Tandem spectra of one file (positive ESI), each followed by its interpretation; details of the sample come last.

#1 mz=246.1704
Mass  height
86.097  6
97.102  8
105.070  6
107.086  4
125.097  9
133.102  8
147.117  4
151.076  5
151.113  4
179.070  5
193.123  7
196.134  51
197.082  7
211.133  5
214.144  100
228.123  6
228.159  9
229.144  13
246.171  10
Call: Ion formula C12H24NO4+; adduct and structure open. Elutes at 277 s.
Assigned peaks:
  m/z 246.171 C12H24NO4+ precursor
  m/z 229.144 C12H21O4+
  m/z 214.144 C11H20NO3+
  m/z 211.133 C12H19O3+
  m/z 196.134 C11H18NO2+
  m/z 193.123 C12H17O2+
  m/z 151.113 C10H15O+
  m/z 151.076 C9H11O2+
  m/z 147.117 C11H15+
  m/z 133.102 C10H13+
  m/z 125.097 C8H13O+
  m/z 107.086 C8H11+
  m/z 105.070 C8H9+
  m/z 97.102 C7H13+
  m/z 86.097 C5H12N+

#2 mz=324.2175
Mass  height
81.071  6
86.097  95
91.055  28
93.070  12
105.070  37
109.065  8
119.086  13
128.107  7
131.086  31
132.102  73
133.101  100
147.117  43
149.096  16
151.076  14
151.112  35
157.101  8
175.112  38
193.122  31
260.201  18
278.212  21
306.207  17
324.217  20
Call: Formula C18H29NO4, ion [M+H]+. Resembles JA-L-Ile (C(=CCC)CC1C(=O)CCC1CC(=O)NC(C(=O)O)C(C)CC) but not peak for peak; possibly an isomer. Belongs to Organic acids and derivatives > Carboxylic acids and derivatives. Elutes at 279 s.
Assigned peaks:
  m/z 324.217 C18H30NO4+ precursor
  m/z 306.207 C18H28NO3+
  m/z 278.212 C17H28NO2+
  m/z 260.201 C17H26NO+
  m/z 193.122 C12H17O2+
  m/z 175.112 C12H15O+
  m/z 151.112 C10H15O+
  m/z 149.096 C10H13O+
  m/z 147.117 C11H15+
  m/z 133.101 C10H13+
  m/z 132.102 C6H14NO2+
  m/z 131.086 C10H11+
  m/z 128.107 C7H14NO+
  m/z 119.086 C9H11+
  m/z 109.065 C7H9O+
  m/z 105.070 C8H9+
  m/z 93.070 C7H9+
  m/z 91.055 C7H7+
  m/z 86.097 C5H12N+
  m/z 81.071 C6H9+

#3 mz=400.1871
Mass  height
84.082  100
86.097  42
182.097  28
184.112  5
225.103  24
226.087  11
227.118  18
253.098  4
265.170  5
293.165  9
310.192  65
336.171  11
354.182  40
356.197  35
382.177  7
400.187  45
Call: Tentative composition C21H26N3O5+. Elutes at 276 s.
Assigned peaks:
  m/z 400.187 C21H26N3O5+ precursor
  m/z 382.177 C21H24N3O4+
  m/z 356.197 C20H26N3O3+
  m/z 354.182 C20H24N3O3+
  m/z 336.171 C20H22N3O2+
  m/z 310.192 C19H24N3O+
  m/z 293.165 C19H21N2O+
  m/z 265.170 C18H21N2+
  m/z 253.098 C15H13N2O2+
  m/z 227.118 C14H15N2O+
  m/z 226.087 C14H12NO2+
  m/z 225.103 C14H13N2O+
  m/z 184.112 C13H14N+
  m/z 182.097 C13H12N+
  m/z 86.097 C5H12N+
  m/z 84.082 C5H10N+

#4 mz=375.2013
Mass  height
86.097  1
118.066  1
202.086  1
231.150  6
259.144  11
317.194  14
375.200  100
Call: Unassigned. Elutes at 277 s.

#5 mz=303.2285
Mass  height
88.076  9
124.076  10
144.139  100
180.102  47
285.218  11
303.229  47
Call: Ion C15H31N2O4+, likely [M+H]+ of C15H30N2O4; structure open. Likely class: Carboxylic acids and derivatives. Elutes at 276 s.
Assigned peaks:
  m/z 303.229 C15H31N2O4+ precursor
  m/z 285.218 C15H29N2O3+
  m/z 144.139 C8H18NO+
  m/z 124.076 C7H10NO+
  m/z 88.076 C4H10NO+

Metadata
Organism or sample type: Mus musculus
Acquired on: Q Exactive
Preparation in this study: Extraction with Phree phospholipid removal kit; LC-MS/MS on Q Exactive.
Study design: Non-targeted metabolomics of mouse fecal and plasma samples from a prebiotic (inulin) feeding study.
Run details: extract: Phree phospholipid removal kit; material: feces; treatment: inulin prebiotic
Project: Plasma and Fecal Samples
Accession: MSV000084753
